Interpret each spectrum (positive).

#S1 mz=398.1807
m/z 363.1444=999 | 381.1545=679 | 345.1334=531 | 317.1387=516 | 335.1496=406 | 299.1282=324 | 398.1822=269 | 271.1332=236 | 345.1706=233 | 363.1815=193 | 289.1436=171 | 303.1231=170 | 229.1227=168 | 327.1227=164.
Main product ions: 381.1545 C19H25O8+, 363.1444 C19H23O7+, 345.1334 C19H21O6+. C19H28NO8+; most likely C19H24O8 as [M+NH4]+. No structure assigned. (p = 0.99). tR 4.6 min.

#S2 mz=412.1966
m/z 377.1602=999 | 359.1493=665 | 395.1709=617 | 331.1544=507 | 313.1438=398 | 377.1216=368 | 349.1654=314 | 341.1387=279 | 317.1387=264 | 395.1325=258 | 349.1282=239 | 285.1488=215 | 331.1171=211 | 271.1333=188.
Peaks explained: 395.1709 C20H27O8+, 377.1602 C20H25O7+, 359.1493 C20H23O6+. C20H30NO8+; most likely C20H26O8 as [M+NH4]+. No structure assigned. (p = 0.95). tR 4.8 min.

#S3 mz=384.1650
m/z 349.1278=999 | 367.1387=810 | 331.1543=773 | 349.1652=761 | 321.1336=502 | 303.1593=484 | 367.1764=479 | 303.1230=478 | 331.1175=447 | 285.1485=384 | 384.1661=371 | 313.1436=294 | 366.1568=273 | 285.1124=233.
C18H26NO8+; most likely C18H22O8 as [M+NH4]+. No structure assigned. (p = 0.96). tR 4.6 min.

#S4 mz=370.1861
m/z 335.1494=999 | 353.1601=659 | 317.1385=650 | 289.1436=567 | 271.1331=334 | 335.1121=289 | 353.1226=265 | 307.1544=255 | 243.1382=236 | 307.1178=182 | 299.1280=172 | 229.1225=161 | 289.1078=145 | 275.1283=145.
Fragments: 353.1601 C18H25O7+, 335.1494 C18H23O6+, 317.1385 C18H21O5+, 289.1436 C17H21O4+. C18H28NO7+; most likely C18H24O7 as [M+NH4]+. No structure assigned. (p = 0.98). tR 4.7 min.

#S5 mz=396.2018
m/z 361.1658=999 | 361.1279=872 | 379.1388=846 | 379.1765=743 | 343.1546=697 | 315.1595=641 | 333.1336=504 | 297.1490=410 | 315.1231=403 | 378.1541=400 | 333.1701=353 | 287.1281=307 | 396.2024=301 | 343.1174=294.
C20H30NO7+; most likely C20H26O7 as [M+NH4]+. No structure assigned. (p = 0.97). tR 5.0 min.

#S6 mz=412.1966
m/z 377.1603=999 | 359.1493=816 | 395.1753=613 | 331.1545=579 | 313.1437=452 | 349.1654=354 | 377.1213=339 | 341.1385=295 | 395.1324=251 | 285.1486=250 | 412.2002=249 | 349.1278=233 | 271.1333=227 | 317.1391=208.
Peaks explained: 377.1603 C20H25O7+, 359.1493 C20H23O6+, 331.1545 C19H23O5+. C20H30NO8+; most likely C20H26O8 as [M+NH4]+. No structure assigned. (p = 0.98). tR 4.9 min.

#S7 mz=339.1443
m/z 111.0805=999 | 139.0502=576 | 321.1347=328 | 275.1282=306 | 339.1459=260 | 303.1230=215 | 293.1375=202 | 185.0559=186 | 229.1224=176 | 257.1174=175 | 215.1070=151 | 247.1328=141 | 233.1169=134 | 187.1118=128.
C17H23O7+; most likely C17H22O7 as [M+H]+. No structure assigned. (p = 0.92). tR 4.9 min.

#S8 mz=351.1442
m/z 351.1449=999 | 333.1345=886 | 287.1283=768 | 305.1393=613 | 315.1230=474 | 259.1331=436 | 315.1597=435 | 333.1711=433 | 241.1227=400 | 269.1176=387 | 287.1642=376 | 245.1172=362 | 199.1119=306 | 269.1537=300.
The ion is C18H23O7+. (p = 1.00). tR 5.0 min.

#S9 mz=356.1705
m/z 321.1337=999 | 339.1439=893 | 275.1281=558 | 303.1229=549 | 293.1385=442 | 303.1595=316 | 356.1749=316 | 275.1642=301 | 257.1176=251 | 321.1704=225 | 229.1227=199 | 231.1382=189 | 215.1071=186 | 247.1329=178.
Peaks explained: 339.1439 C17H23O7+, 321.1337 C17H21O6+, 303.1229 C17H19O5+, 293.1385 C16H21O5+, 275.1281 C16H19O4+, 257.1176 C16H17O3+. C17H26NO7+; most likely C17H22O7 as [M+NH4]+. No structure assigned. (p = 0.97). tR 4.6 min.

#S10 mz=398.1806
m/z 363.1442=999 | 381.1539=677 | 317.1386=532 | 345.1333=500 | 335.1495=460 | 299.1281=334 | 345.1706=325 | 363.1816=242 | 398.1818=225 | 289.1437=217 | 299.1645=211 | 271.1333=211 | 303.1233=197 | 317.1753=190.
C19H28NO8+; most likely C19H24O8 as [M+NH4]+. No structure assigned. (p = 0.98). tR 4.8 min.

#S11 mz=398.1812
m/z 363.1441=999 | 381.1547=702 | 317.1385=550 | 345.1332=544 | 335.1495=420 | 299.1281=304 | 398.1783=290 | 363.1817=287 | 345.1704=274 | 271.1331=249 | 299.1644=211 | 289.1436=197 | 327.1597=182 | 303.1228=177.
The ion is C19H28NO8+. (p = 1.00). tR 4.7 min.

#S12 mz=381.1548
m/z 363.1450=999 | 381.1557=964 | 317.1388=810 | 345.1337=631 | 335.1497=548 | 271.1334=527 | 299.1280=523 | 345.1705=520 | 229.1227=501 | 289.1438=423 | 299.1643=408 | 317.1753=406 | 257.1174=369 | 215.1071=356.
Main product ions: 363.1450 C19H23O7+, 345.1337 C19H21O6+, 335.1497 C18H23O6+, 317.1388 C18H21O5+. The ion is C19H25O8+. (p = 1.00). tR 5.0 min.

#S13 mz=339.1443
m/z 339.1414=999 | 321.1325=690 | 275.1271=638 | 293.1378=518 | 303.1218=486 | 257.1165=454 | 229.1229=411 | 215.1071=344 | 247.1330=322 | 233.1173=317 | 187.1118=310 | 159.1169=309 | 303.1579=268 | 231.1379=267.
Unknown. tR 5.0 min.

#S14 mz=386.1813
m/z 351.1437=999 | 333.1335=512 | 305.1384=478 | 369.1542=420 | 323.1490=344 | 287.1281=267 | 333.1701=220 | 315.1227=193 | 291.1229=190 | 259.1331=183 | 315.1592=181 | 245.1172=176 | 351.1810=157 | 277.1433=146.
Peaks explained: 369.1542 C18H25O8+, 351.1437 C18H23O7+, 333.1335 C18H21O6+, 305.1384 C17H21O5+. C18H28NO8+; most likely C18H24O8 as [M+NH4]+. No structure assigned. (p = 0.98). tR 4.7 min.

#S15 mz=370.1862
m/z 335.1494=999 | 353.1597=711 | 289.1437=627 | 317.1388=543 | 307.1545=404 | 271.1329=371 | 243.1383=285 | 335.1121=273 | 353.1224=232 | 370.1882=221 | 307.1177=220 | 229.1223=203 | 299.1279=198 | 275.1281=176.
Fragment formulas: 353.1597 C18H25O7+, 335.1494 C18H23O6+, 317.1388 C18H21O5+, 307.1545 C17H23O5+, 289.1437 C17H21O4+, 271.1329 C17H19O3+. C18H28NO7+; most likely C18H24O7 as [M+NH4]+. No structure assigned. (p = 0.98). tR 5.0 min.

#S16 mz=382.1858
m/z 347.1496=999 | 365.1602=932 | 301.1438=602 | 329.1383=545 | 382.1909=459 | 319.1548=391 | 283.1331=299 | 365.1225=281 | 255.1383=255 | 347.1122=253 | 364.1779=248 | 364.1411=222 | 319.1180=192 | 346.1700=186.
The ion is C19H28NO7+. (p = 1.00). tR 4.9 min.

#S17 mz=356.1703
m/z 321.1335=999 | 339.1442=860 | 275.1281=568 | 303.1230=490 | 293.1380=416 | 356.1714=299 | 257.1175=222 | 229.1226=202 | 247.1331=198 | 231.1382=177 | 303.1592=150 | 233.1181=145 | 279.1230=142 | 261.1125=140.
The ion is C17H26NO7+. (p = 1.00). tR 4.7 min.

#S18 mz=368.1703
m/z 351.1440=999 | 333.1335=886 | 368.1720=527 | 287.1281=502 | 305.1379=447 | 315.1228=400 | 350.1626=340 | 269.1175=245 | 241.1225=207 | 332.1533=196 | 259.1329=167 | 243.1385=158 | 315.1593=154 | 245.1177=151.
Peaks explained: 351.1440 C18H23O7+, 333.1335 C18H21O6+. The ion is C18H26NO7+. (p = 1.00). tR 4.6 min.

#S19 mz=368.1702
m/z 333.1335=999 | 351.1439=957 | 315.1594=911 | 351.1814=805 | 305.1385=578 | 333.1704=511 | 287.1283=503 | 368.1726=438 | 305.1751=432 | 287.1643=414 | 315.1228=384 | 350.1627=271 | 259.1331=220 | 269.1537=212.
Fragments: 351.1439 C18H23O7+, 333.1335 C18H21O6+. C18H26NO7+; most likely C18H22O7 as [M+NH4]+. No structure assigned. (p = 0.98). tR 5.0 min.

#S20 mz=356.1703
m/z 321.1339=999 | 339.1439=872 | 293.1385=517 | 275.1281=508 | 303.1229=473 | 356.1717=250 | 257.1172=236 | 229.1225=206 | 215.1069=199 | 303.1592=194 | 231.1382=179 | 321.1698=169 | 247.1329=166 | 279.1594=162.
Main product ions: 339.1439 C17H23O7+, 321.1339 C17H21O6+, 293.1385 C16H21O5+. The ion is C17H26NO7+. (p = 1.00). tR 5.0 min.

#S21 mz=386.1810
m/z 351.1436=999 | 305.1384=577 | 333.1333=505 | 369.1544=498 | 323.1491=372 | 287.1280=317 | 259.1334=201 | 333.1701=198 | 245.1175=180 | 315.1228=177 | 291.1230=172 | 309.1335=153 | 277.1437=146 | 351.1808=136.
C18H28NO8+; most likely C18H24O8 as [M+NH4]+. No structure assigned. (p = 0.99). tR 5.0 min.

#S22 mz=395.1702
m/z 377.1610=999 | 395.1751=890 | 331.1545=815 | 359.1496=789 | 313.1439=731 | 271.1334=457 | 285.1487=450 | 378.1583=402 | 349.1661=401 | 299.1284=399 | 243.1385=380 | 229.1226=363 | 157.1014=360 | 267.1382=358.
Unassigned. tR 5.0 min.

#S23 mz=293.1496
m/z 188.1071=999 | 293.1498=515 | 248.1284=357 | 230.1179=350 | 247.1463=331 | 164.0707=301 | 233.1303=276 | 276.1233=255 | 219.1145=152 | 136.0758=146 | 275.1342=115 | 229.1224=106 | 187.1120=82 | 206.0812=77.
Assigned ions: 248.1284 C14H18NO3+, 230.1179 C14H16NO2+, 188.1071 C12H14NO+, 164.0707 C9H10NO2+. The ion is C15H21N2O4+. (p = 0.99). tR 4.9 min.
Chance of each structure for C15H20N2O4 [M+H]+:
- Bripiodionen, CC(C)C1OC(=C2C(=O)C(CC(N)=O)N=C2O)C=CC1C (0.08)
- Epiderstatin, CC1CC(C)C(O)=NC1=CC(=O)CC1CC(=O)N=C(O)C1 (0.07)
- none of these (0.85)

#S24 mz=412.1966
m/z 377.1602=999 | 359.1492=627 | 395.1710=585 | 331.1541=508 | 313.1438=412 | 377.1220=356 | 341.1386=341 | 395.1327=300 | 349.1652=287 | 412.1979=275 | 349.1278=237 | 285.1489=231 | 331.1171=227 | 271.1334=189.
Assigned ions: 395.1710 C20H27O8+, 377.1602 C20H25O7+, 359.1492 C20H23O6+, 331.1541 C19H23O5+. C20H30NO8+; most likely C20H26O8 as [M+NH4]+. No structure assigned. (p = 0.93). tR 4.6 min.

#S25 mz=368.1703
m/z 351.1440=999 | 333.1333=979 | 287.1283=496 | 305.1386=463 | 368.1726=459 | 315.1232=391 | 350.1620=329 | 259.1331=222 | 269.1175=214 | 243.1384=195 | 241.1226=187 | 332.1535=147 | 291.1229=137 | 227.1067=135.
Fragment formulas: 351.1440 C18H23O7+, 333.1333 C18H21O6+, 315.1232 C18H19O5+, 305.1386 C17H21O5+, 287.1283 C17H19O4+, 259.1331 C16H19O3+. The ion is C18H26NO7+. (p = 1.00). tR 4.7 min.

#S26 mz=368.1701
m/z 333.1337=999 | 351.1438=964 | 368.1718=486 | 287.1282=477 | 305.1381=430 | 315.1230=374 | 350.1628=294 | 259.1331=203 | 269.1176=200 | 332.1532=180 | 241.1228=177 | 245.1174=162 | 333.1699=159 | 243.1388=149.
Fragment formulas: 351.1438 C18H23O7+, 333.1337 C18H21O6+, 315.1230 C18H19O5+, 305.1381 C17H21O5+, 287.1282 C17H19O4+, 259.1331 C16H19O3+. The ion is C18H26NO7+. (p = 1.00). tR 4.8 min.

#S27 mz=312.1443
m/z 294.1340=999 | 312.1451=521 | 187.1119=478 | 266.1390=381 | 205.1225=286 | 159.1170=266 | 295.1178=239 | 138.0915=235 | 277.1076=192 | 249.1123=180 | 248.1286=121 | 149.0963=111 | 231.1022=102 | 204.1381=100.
C15H22NO6+; most likely C15H21NO6 as [M+H]+. No structure assigned. (p = 0.71). tR 5.0 min.

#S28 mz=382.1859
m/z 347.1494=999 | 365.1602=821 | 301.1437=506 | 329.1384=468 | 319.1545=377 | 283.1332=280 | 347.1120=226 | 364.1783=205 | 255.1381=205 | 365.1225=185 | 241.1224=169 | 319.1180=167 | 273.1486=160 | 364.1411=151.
Main product ions: 365.1602 C19H25O7+, 347.1494 C19H23O6+, 329.1384 C19H21O5+, 319.1545 C18H23O5+, 301.1437 C18H21O4+, 283.1332 C18H19O3+. The ion is C19H28NO7+. (p = 1.00). tR 5.0 min.

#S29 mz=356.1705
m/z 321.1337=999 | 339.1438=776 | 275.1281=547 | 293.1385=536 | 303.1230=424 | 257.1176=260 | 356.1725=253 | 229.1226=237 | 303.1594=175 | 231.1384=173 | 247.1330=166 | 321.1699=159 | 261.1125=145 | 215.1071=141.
Fragments: 339.1438 C17H23O7+, 321.1337 C17H21O6+. C17H26NO7+; most likely C17H22O7 as [M+NH4]+. No structure assigned. (p = 0.97). tR 4.9 min.

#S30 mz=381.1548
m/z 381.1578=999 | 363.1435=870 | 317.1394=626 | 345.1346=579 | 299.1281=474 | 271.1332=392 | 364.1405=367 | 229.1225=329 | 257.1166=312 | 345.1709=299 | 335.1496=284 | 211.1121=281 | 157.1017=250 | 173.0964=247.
No confident match or formula. tR 4.5 min.

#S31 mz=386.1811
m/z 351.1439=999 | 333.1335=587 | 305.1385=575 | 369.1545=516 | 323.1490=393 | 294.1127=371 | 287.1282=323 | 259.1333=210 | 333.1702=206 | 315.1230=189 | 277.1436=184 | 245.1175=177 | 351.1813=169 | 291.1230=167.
Main product ions: 369.1545 C18H25O8+, 351.1439 C18H23O7+, 333.1335 C18H21O6+, 323.1490 C17H23O6+, 305.1385 C17H21O5+, 287.1282 C17H19O4+. C18H28NO8+; most likely C18H24O8 as [M+NH4]+. No structure assigned. (p = 0.99). tR 4.8 min.

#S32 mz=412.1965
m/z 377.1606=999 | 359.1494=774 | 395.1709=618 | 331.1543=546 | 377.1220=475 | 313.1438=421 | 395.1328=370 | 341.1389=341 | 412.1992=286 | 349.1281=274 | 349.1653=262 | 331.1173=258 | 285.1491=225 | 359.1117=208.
The ion is C20H30NO8+. (p = 1.00). tR 4.5 min.

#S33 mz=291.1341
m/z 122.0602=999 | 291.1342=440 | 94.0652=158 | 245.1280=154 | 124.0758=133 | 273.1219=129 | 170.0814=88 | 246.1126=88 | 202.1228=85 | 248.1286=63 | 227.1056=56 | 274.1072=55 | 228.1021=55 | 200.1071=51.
The ion is C15H19N2O4+. (p = 1.00). tR 4.5 min.

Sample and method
Source given for the study: environmental samples
Acquired on: Q Exactive
Sample: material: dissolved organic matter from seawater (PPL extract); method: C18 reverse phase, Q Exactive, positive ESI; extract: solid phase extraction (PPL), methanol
Project: Lab ETNP 2017 and 2018
Keywords: DOM, marine metabolomes
